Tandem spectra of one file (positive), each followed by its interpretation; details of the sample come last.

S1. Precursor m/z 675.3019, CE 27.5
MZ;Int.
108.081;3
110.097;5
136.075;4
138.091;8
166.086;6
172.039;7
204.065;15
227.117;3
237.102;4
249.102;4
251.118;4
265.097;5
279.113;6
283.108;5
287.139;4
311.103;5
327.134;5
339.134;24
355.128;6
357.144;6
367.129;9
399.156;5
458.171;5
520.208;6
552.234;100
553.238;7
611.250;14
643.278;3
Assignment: Ion C36H43N4O9+, likely [M+H]+ of C36H42N4O9; structure open. Class: Tetrapyrroles and derivatives. (p = 0.97).
Peaks: m/z 611.250 C34H35N4O7+ (loss of C2H8O2); m/z 552.234 C29H34N3O8+; m/z 520.208 C28H30N3O7+; m/z 458.171 C26H24N3O5+; m/z 399.156 C21H23N2O6+; m/z 367.129 C20H19N2O5+; m/z 357.144 C19H21N2O5+; m/z 355.128 C19H19N2O5+; m/z 339.134 C19H19N2O4+; m/z 327.134 C18H19N2O4+; m/z 311.103 C17H15N2O4+; m/z 287.139 C16H19N2O3+; m/z 283.108 C16H15N2O3+; m/z 279.113 C17H15N2O2+; m/z 265.097 C16H13N2O2+; m/z 251.118 C16H15N2O+; m/z 204.065 C11H10NO3+; m/z 172.039 C10H6NO2+; m/z 166.086 C9H12NO2+; m/z 138.091 C8H12NO+; m/z 136.075 C8H10NO+; m/z 110.097 C7H12N+

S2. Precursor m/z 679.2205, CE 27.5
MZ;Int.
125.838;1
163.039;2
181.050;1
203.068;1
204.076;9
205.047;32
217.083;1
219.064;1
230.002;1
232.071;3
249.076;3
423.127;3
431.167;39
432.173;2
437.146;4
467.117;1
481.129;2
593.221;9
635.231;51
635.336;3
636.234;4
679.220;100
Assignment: Ion C30H40NaO16+, likely [M+Na]+ of C30H40O16; structure open. (p = 0.98).
Peaks: m/z 679.220 C30H40NaO16+ (precursor); m/z 635.231 C29H40NaO14+ (loss of CO2); m/z 593.221 C27H38NaO13+ (loss of C3H2O3); m/z 437.146 C21H25O10+; m/z 431.167 C21H28NaO8+; m/z 423.127 C18H24NaO10+; m/z 249.076 C13H13O5+; m/z 205.047 C9H10NaO4+; m/z 204.076 C10H13NaO3+•
Chance of each structure for C30H40O16 [M+Na]+: COc1cc(CCCO)ccc1OC(CO)C(O)c1cc(OC)c(OC2OC(COC(=O)CC(=O)O)C(O)C(O)C2O)c(OC)c1 (in silico): 9%; COc1cc(C(O)C(CO)Oc2c(OC)cc(CCCO)cc2OC)ccc1OC1OC(COC(=O)CC(=O)O)C(O)C(O)C1O (in silico): 3%; something else: 88%

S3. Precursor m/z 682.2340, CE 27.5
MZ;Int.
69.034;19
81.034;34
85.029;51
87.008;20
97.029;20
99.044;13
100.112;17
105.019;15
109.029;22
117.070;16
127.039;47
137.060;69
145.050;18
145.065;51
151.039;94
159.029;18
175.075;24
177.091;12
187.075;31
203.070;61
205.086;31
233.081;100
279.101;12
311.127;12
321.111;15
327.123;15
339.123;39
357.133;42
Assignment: Ion C31H40NO16+, likely [M+NH4]+ of C31H36O16; structure open. (p = 0.99).
Peaks: m/z 357.133 C20H21O6+; m/z 339.123 C20H19O5+; m/z 327.123 C19H19O5+; m/z 311.127 C19H19O4+; m/z 279.101 C18H15O3+; m/z 233.081 C13H13O4+; m/z 205.086 C12H13O3+; m/z 203.070 C12H11O3+; m/z 187.075 C12H11O2+; m/z 177.091 C11H13O2+; m/z 175.075 C11H11O2+; m/z 159.029 C6H7O5+; m/z 151.039 C8H7O3+; m/z 145.065 C10H9O+; m/z 145.050 C6H9O4+; m/z 137.060 C8H9O2+; m/z 127.039 C6H7O3+; m/z 117.070 C9H9+; m/z 109.029 C6H5O2+; m/z 105.019 C3H5O4+; m/z 99.044 C5H7O2+; m/z 97.029 C5H5O2+; m/z 87.008 C3H3O3+; m/z 85.029 C4H5O2+; m/z 81.034 C5H5O+; m/z 69.034 C4H5O+
Chance of each structure for C31H36O16 [M+NH4]+: COc1cc(C2OCC3(OC(C)=O)C(c4ccc(OC5OC(COC(=O)CC(=O)O)C(O)C(O)C5O)c(OC)c4)OCC23)ccc1O (in silico): 13%; something else: 87%

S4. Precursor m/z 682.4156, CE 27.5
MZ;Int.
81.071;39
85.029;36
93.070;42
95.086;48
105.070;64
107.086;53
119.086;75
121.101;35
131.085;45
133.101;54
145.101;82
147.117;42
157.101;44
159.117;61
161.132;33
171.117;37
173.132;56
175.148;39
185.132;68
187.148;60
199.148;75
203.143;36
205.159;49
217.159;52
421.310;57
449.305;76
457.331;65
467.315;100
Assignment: [M+NH4]+ of C36H56O11. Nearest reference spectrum Ilexsaponin A1, CC1CCC2(C(=O)OC3OC(CO)C(O)C(O)C3O)CCC3(C)C(=CCC4C5(C)CCC(O)C(C)(C(=O)O)C5CCC43C)C2C1(C)O; the fit is partial, so an isomer is as likely. Ambiguous: Ilexhainanoside D (CC1(C)CCC2(C(=O)OC3OC(CO)C(O)C(O)C3O)CCC3(C)C(=CCC4C5(C)CCC(O)C(C)(C(=O)O)C5CCC43C)C2C1O) fits too.
Peaks: m/z 457.331 C29H45O4+; m/z 203.143 C14H19O+; m/z 199.148 C15H19+; m/z 187.148 C14H19+; m/z 185.132 C14H17+; m/z 175.148 C13H19+; m/z 173.132 C13H17+; m/z 171.117 C13H15+; m/z 161.132 C12H17+; m/z 159.117 C12H15+; m/z 157.101 C12H13+; m/z 147.117 C11H15+; m/z 145.101 C11H13+; m/z 133.101 C10H13+; m/z 131.085 C10H11+; m/z 121.101 C9H13+; m/z 119.086 C9H11+; m/z 107.086 C8H11+; m/z 105.070 C8H9+; m/z 95.086 C7H11+; m/z 93.070 C7H9+; m/z 81.071 C6H9+

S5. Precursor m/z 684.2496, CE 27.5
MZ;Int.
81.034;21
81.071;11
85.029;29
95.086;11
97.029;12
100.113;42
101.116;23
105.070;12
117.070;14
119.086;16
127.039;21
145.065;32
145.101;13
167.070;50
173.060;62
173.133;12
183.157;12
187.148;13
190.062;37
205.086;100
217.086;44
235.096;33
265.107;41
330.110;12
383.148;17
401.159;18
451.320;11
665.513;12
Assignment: The ion is C31H42NO16+. (p = 1.00).
Peaks: m/z 401.159 C22H25O7+; m/z 330.110 C18H18O6+•; m/z 265.107 C14H17O5+; m/z 235.096 C13H15O4+; m/z 217.086 C13H13O3+; m/z 205.086 C12H13O3+; m/z 190.062 C11H10O3+•; m/z 187.148 C14H19+; m/z 173.133 C13H17+; m/z 173.060 C11H9O2+; m/z 167.070 C9H11O3+; m/z 145.101 C11H13+; m/z 145.065 C10H9O+; m/z 127.039 C6H7O3+; m/z 119.086 C9H11+; m/z 117.070 C9H9+; m/z 105.070 C8H9+; m/z 97.029 C5H5O2+; m/z 95.086 C7H11+; m/z 85.029 C4H5O2+; m/z 81.071 C6H9+; m/z 81.034 C5H5O+

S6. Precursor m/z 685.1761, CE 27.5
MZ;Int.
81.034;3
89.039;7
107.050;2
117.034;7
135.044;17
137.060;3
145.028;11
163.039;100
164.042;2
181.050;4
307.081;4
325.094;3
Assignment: Ion formula probably C33H33O16+. (p = 0.70).
Peaks: m/z 181.050 C9H9O4+; m/z 163.039 C9H7O3+; m/z 145.028 C9H5O2+; m/z 135.044 C8H7O2+; m/z 117.034 C8H5O+; m/z 89.039 C7H5+

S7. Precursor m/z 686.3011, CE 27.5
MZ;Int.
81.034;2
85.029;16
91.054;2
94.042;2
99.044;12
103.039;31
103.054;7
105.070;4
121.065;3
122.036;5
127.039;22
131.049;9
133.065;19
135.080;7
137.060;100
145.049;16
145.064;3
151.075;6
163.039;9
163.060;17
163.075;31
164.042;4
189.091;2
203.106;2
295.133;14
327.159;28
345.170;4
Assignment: Ion C32H48NO15+, likely [M+NH4]+ of C32H44O15; structure open. (p = 0.94).
Peaks: m/z 327.159 C20H23O4+; m/z 295.133 C19H19O3+; m/z 163.075 C10H11O2+; m/z 163.060 C6H11O5+; m/z 163.039 C9H7O3+; m/z 151.075 C9H11O2+; m/z 145.049 C6H9O4+; m/z 137.060 C8H9O2+; m/z 135.080 C9H11O+; m/z 133.065 C9H9O+; m/z 131.049 C9H7O+; m/z 127.039 C6H7O3+; m/z 103.054 C8H7+; m/z 103.039 C4H7O3+; m/z 99.044 C5H7O2+; m/z 85.029 C4H5O2+

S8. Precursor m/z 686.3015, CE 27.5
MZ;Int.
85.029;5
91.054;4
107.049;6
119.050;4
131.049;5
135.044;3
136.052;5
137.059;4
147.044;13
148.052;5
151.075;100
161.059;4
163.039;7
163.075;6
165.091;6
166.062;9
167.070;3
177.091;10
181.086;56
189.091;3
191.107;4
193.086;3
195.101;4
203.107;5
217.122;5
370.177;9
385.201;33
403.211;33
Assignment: Ion C32H48NO15+, likely [M+NH4]+ of C32H44O15; structure open. (p = 0.99).
Peaks: m/z 403.211 C23H31O6+; m/z 385.201 C23H29O5+; m/z 217.122 C14H17O2+; m/z 203.107 C13H15O2+; m/z 181.086 C10H13O3+; m/z 177.091 C11H13O2+; m/z 165.091 C10H13O2+; m/z 163.075 C10H11O2+; m/z 163.039 C9H7O3+; m/z 151.075 C9H11O2+; m/z 147.044 C9H7O2+; m/z 137.059 C8H9O2+; m/z 131.049 C9H7O+; m/z 119.050 C8H7O+; m/z 107.049 C7H7O+; m/z 91.054 C7H7+; m/z 85.029 C4H5O2+

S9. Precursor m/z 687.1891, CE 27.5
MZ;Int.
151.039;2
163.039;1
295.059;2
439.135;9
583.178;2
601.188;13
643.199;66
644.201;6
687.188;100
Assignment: Ion C31H36NaO16+, likely [M+Na]+ of C31H36O16; structure open. (p = 0.94).
Peaks: m/z 687.188 C31H36NaO16+ (precursor); m/z 643.199 C30H36NaO14+ (loss of CO2); m/z 601.188 C28H34NaO13+ (loss of C3H2O3); m/z 439.135 C22H24NaO8+

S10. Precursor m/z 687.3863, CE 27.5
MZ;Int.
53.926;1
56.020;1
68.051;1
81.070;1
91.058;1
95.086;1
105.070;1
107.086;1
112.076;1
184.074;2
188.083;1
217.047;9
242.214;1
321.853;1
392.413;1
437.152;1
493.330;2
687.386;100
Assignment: The ion is C40H56NaO8+. (p = 0.94).
Peaks: m/z 687.386 C40H56NaO8+ (precursor); m/z 493.330 C30H46NaO4+; m/z 217.047 C10H10NaO4+; m/z 188.083 C12H12O2+•; m/z 184.074 C9H12O4+•; m/z 107.086 C8H11+; m/z 105.070 C8H9+; m/z 95.086 C7H11+; m/z 81.070 C6H9+

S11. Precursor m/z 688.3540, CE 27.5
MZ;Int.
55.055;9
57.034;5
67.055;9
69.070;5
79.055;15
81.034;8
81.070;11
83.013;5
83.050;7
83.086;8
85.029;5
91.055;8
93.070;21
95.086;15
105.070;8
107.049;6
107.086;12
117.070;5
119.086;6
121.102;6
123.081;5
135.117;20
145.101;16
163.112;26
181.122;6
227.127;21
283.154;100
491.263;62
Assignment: Ion C33H54NO14+, likely [M+NH4]+ of C33H50O14; structure open. (p = 0.94).
Peaks: m/z 283.154 C15H23O5+; m/z 227.127 C12H19O4+; m/z 181.122 C11H17O2+; m/z 163.112 C11H15O+; m/z 145.101 C11H13+; m/z 135.117 C10H15+; m/z 123.081 C8H11O+; m/z 121.102 C9H13+; m/z 119.086 C9H11+; m/z 117.070 C9H9+; m/z 107.086 C8H11+; m/z 107.049 C7H7O+; m/z 105.070 C8H9+; m/z 95.086 C7H11+; m/z 93.070 C7H9+; m/z 91.055 C7H7+; m/z 85.029 C4H5O2+; m/z 83.086 C6H11+; m/z 83.050 C5H7O+; m/z 83.013 C4H3O2+; m/z 81.070 C6H9+; m/z 81.034 C5H5O+; m/z 79.055 C6H7+; m/z 69.070 C5H9+; m/z 67.055 C5H7+; m/z 57.034 C3H5O+; m/z 55.055 C4H7+

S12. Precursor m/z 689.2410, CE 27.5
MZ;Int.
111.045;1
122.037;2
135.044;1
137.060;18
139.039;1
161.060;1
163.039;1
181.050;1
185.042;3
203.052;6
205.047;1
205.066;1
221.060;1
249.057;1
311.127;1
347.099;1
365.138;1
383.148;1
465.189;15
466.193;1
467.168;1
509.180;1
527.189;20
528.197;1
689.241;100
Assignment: Ion C32H42NaO15+, likely [M+Na]+ of C32H42O15; structure open. (p = 0.98).
Peaks: m/z 689.241 C32H42NaO15+ (precursor); m/z 527.189 C26H32NaO10+; m/z 509.180 C26H30NaO9+; m/z 465.189 C25H30NaO7+; m/z 365.138 C22H21O5+; m/z 203.052 C6H12NaO6+; m/z 185.042 C6H10NaO5+; m/z 163.039 C9H7O3+; m/z 161.060 C10H9O2+; m/z 137.060 C8H9O2+; m/z 111.045 C6H7O2+

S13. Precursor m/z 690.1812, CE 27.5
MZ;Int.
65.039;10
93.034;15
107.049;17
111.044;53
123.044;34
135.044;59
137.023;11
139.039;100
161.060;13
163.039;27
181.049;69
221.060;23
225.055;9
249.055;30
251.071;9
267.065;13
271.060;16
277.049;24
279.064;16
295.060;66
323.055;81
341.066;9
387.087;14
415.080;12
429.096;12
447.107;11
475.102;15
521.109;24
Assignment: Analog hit: Salvianolic acid B | O=C(C=Cc1ccc(O)c2c1C(C(=O)OC(Cc1ccc(O)c(O)c1)C(=O)O)C(c1ccc(O)c(O)c1)O2)OC(Cc1ccc(O)c(O)c1)C(=O)O | [M+NH4]+ | delta -46.0055 | -CH2O2. That gives C35H28O14 ([M+NH4]+). The scaffold is a hypothesis.
Peaks: m/z 521.109 C27H21O11+; m/z 475.102 C26H19O9+; m/z 447.107 C25H19O8+; m/z 341.066 C18H13O7+; m/z 323.055 C18H11O6+; m/z 295.060 C17H11O5+; m/z 277.049 C17H9O4+; m/z 271.060 C15H11O5+; m/z 267.065 C16H11O4+; m/z 251.071 C16H11O3+; m/z 249.055 C16H9O3+; m/z 225.055 C14H9O3+; m/z 221.060 C15H9O2+; m/z 181.049 C9H9O4+; m/z 163.039 C9H7O3+; m/z 139.039 C7H7O3+; m/z 137.023 C7H5O3+; m/z 135.044 C8H7O2+; m/z 111.044 C6H7O2+; m/z 107.049 C7H7O+; m/z 93.034 C6H5O+; m/z 65.039 C5H5+

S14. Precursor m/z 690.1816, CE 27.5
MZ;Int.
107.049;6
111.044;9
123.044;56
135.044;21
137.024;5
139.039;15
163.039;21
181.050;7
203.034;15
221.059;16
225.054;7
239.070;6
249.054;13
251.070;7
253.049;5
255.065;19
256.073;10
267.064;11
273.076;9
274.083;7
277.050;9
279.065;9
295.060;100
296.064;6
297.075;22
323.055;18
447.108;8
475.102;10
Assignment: Ion C35H32NO14+, likely [M+NH4]+ of C35H28O14; structure open. Class: 2-arylbenzofuran flavonoids. (p = 0.99).
Peaks: m/z 475.102 C26H19O9+; m/z 447.108 C25H19O8+; m/z 323.055 C18H11O6+; m/z 297.075 C17H13O5+; m/z 295.060 C17H11O5+; m/z 279.065 C17H11O4+; m/z 277.050 C17H9O4+; m/z 273.076 C15H13O5+; m/z 256.073 C15H12O4+•; m/z 255.065 C15H11O4+; m/z 253.049 C15H9O4+; m/z 251.070 C16H11O3+; m/z 249.054 C16H9O3+; m/z 239.070 C15H11O3+; m/z 225.054 C14H9O3+; m/z 221.059 C15H9O2+; m/z 203.034 C11H7O4+; m/z 181.050 C9H9O4+; m/z 163.039 C9H7O3+; m/z 139.039 C7H7O3+; m/z 137.024 C7H5O3+; m/z 135.044 C8H7O2+; m/z 123.044 C7H7O2+; m/z 111.044 C6H7O2+; m/z 107.049 C7H7O+

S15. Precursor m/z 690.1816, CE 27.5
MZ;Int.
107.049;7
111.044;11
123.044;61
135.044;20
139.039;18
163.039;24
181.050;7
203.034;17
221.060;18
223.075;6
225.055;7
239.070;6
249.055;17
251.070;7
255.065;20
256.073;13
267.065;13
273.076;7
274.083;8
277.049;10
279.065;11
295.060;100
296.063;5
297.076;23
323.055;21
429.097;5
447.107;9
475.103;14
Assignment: Ion C35H32NO14+, likely [M+NH4]+ of C35H28O14; structure open. Class: 2-arylbenzofuran flavonoids. (p = 0.99).
Peaks: m/z 475.103 C26H19O9+; m/z 447.107 C25H19O8+; m/z 429.097 C25H17O7+; m/z 323.055 C18H11O6+; m/z 297.076 C17H13O5+; m/z 295.060 C17H11O5+; m/z 279.065 C17H11O4+; m/z 277.049 C17H9O4+; m/z 273.076 C15H13O5+; m/z 267.065 C16H11O4+; m/z 256.073 C15H12O4+•; m/z 255.065 C15H11O4+; m/z 251.070 C16H11O3+; m/z 249.055 C16H9O3+; m/z 239.070 C15H11O3+; m/z 225.055 C14H9O3+; m/z 223.075 C15H11O2+; m/z 221.060 C15H9O2+; m/z 203.034 C11H7O4+; m/z 181.050 C9H9O4+; m/z 163.039 C9H7O3+; m/z 139.039 C7H7O3+; m/z 135.044 C8H7O2+; m/z 123.044 C7H7O2+; m/z 111.044 C6H7O2+; m/z 107.049 C7H7O+

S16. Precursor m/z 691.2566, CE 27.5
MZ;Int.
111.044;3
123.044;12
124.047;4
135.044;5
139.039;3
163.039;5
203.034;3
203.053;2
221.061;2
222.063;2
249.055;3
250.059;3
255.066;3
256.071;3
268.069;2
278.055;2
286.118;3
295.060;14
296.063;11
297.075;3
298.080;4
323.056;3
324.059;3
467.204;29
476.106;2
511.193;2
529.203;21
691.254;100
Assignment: Ion C32H44NaO15+, likely [M+Na]+ of C32H44O15; structure open. (p = 0.97).
Peaks: m/z 691.254 C32H44NaO15+ (precursor); m/z 511.193 C26H32NaO9+; m/z 467.204 C25H32NaO7+; m/z 323.056 C18H11O6+; m/z 297.075 C15H14NaO5+; m/z 295.060 C17H11O5+; m/z 286.118 C15H19NaO4+•; m/z 255.066 C15H11O4+; m/z 249.055 C16H9O3+; m/z 221.061 C15H9O2+; m/z 203.053 C6H12NaO6+; m/z 203.034 C11H7O4+; m/z 163.039 C9H7O3+; m/z 139.039 C7H7O3+; m/z 135.044 C8H7O2+; m/z 123.044 C7H7O2+; m/z 111.044 C6H7O2+
Chance of each structure for C32H44O15 [M+Na]+: CC1(C)OC(=O)CC(O)C2(C)C1C(=O)C(O)C1(C)C2CCC(C)(C(OC2OC(CO)C(O)C(O)C2O)c2ccco2)C12OC2C(=O)O: 11%; Ichangic acid 17-glucopyranoside, CC(C)(O)C1CC(=O)C2(C)C(CCC(C)(C(OC3OC(CO)C(O)C(O)C3O)c3ccoc3)C23OC3C(=O)O)C12COC(=O)CC2O: 7%; Isolimonic acid glucoside, CC1(C)OCC2(C(O)CC(=O)O)C1CC(=O)C1(C)C2CCC(C)(C(OC2OC(CO)C(O)C(O)C2O)c2ccoc2)C12OC2C(=O)O: 5%; CC(C)(O)C1CC(=O)C2(C)C(CCC3(C)C(OC4OC(CO)C(O)C(O)C4O)(c4ccoc4)OC(=O)C4OC423)C1(C)C(O)CC(=O)O: 3%; something else: 74%

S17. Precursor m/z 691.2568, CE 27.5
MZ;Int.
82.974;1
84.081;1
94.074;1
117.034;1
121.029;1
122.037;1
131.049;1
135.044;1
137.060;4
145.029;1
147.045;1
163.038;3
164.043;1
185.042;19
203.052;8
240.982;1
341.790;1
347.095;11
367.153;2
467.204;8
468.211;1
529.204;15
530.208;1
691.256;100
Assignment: Ion C32H44NaO15+, likely [M+Na]+ of C32H44O15; structure open. (p = 0.96).
Peaks: m/z 691.256 C32H44NaO15+ (precursor); m/z 529.204 C26H34NaO10+; m/z 467.204 C25H32NaO7+; m/z 367.153 C20H24NaO5+; m/z 347.095 C12H20NaO10+; m/z 203.052 C6H12NaO6+; m/z 185.042 C6H10NaO5+; m/z 163.038 C9H7O3+; m/z 147.045 C9H7O2+; m/z 145.029 C9H5O2+; m/z 137.060 C8H9O2+; m/z 135.044 C8H7O2+; m/z 117.034 C8H5O+

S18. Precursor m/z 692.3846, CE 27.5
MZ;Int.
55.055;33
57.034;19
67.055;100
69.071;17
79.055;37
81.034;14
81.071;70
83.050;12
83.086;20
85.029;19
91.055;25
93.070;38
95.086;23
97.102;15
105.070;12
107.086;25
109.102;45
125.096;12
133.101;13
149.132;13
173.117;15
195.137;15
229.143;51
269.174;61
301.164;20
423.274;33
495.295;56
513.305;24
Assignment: Ion C33H58NO14+, likely [M+NH4]+ of C33H54O14; structure open. (p = 0.95).
Peaks: m/z 513.305 C27H45O9+; m/z 495.295 C27H43O8+; m/z 423.274 C24H39O6+; m/z 301.164 C15H25O6+; m/z 269.174 C15H25O4+; m/z 229.143 C12H21O4+; m/z 195.137 C12H19O2+; m/z 173.117 C9H17O3+; m/z 149.132 C11H17+; m/z 133.101 C10H13+; m/z 125.096 C8H13O+; m/z 109.102 C8H13+; m/z 107.086 C8H11+; m/z 105.070 C8H9+; m/z 97.102 C7H13+; m/z 95.086 C7H11+; m/z 93.070 C7H9+; m/z 91.055 C7H7+; m/z 85.029 C4H5O2+; m/z 83.086 C6H11+; m/z 83.050 C5H7O+; m/z 81.071 C6H9+; m/z 81.034 C5H5O+; m/z 79.055 C6H7+; m/z 69.071 C5H9+; m/z 67.055 C5H7+; m/z 57.034 C3H5O+; m/z 55.055 C4H7+

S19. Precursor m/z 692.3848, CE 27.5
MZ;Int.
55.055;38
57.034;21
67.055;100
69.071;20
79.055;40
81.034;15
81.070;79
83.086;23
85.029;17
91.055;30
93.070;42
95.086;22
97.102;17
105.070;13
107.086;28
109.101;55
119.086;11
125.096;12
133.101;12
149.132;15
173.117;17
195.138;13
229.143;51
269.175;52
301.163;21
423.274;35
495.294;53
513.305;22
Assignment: Ion C33H58NO14+, likely [M+NH4]+ of C33H54O14; structure open. (p = 0.95).
Peaks: m/z 513.305 C27H45O9+; m/z 423.274 C24H39O6+; m/z 269.175 C15H25O4+; m/z 229.143 C12H21O4+; m/z 195.138 C12H19O2+; m/z 173.117 C9H17O3+; m/z 149.132 C11H17+; m/z 133.101 C10H13+; m/z 125.096 C8H13O+; m/z 119.086 C9H11+; m/z 109.101 C8H13+; m/z 107.086 C8H11+; m/z 105.070 C8H9+; m/z 97.102 C7H13+; m/z 95.086 C7H11+; m/z 93.070 C7H9+; m/z 91.055 C7H7+; m/z 85.029 C4H5O2+; m/z 83.086 C6H11+; m/z 81.070 C6H9+; m/z 81.034 C5H5O+; m/z 79.055 C6H7+; m/z 69.071 C5H9+; m/z 67.055 C5H7+; m/z 57.034 C3H5O+; m/z 55.055 C4H7+

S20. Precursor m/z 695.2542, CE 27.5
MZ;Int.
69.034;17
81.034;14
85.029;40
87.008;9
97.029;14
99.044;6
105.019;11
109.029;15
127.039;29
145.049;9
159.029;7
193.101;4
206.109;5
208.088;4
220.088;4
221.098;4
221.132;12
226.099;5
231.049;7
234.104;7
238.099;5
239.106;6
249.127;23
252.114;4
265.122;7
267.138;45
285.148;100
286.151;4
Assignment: Ion formula probably C33H43O16+. (p = 0.82).
Peaks: m/z 285.148 C18H21O3+; m/z 267.138 C18H19O2+; m/z 265.122 C18H17O2+; m/z 249.127 C18H17O+; m/z 239.106 C16H15O2+; m/z 231.049 C9H11O7+; m/z 221.132 C17H17+; m/z 159.029 C6H7O5+; m/z 145.049 C6H9O4+; m/z 127.039 C6H7O3+; m/z 109.029 C6H5O2+; m/z 105.019 C3H5O4+; m/z 99.044 C5H7O2+; m/z 97.029 C5H5O2+; m/z 87.008 C3H3O3+; m/z 85.029 C4H5O2+; m/z 81.034 C5H5O+; m/z 69.034 C4H5O+

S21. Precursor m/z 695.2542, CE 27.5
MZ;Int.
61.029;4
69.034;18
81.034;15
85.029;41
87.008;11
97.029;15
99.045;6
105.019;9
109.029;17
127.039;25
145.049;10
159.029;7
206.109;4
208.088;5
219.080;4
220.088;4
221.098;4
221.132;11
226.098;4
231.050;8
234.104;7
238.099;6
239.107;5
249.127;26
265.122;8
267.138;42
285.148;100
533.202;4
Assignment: Ion C33H43O16+, likely [M+H]+ of C33H42O16; structure open. (p = 0.82).
Peaks: m/z 285.148 C18H21O3+; m/z 267.138 C18H19O2+; m/z 265.122 C18H17O2+; m/z 249.127 C18H17O+; m/z 239.107 C16H15O2+; m/z 231.050 C9H11O7+; m/z 221.132 C17H17+; m/z 159.029 C6H7O5+; m/z 145.049 C6H9O4+; m/z 127.039 C6H7O3+; m/z 109.029 C6H5O2+; m/z 105.019 C3H5O4+; m/z 99.045 C5H7O2+; m/z 97.029 C5H5O2+; m/z 87.008 C3H3O3+; m/z 85.029 C4H5O2+; m/z 81.034 C5H5O+; m/z 69.034 C4H5O+

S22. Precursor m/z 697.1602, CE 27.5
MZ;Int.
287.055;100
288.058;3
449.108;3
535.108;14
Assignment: Ion C30H33O19+, likely [M+H]+ of C30H32O19; structure open. Class: Flavonoids. (p = 0.85).
Peaks: m/z 535.108 C24H23O14+; m/z 287.055 C15H11O6+
